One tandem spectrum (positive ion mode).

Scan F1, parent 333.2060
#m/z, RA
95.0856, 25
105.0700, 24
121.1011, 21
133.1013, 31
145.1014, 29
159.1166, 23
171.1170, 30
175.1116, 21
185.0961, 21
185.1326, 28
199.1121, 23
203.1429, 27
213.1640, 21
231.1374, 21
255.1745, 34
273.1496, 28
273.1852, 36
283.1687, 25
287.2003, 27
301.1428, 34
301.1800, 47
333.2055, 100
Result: Composition C20H29O4+; not identified further. (p = 1.00). RT = 10.2 min.
Fragment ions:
m/z 95.0856 C7H11+
m/z 105.0700 C8H9+
m/z 121.1011 C9H13+
m/z 133.1013 C10H13+
m/z 145.1014 C11H13+
m/z 159.1166 C12H15+
m/z 171.1170 C13H15+
m/z 175.1116 C12H15O+
m/z 185.0961 C13H13O+
m/z 185.1326 C14H17+
m/z 199.1121 C14H15O+
m/z 203.1429 C14H19O+
m/z 213.1640 C16H21+
m/z 231.1374 C15H19O2+
m/z 255.1745 C18H23O+
m/z 273.1496 C17H21O3+
m/z 273.1852 C18H25O2+
m/z 283.1687 C19H23O2+
m/z 287.2003 C19H27O2+
m/z 301.1800 C19H25O3+
m/z 333.2055 C20H29O4+ precursor

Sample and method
Source given for the study: environmental samples
Instrument: Q Exactive
Method: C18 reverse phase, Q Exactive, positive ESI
Extract: solid phase extraction (PPL), methanol
Material: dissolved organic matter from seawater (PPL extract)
Project: Lab ETNP 2017 and 2018
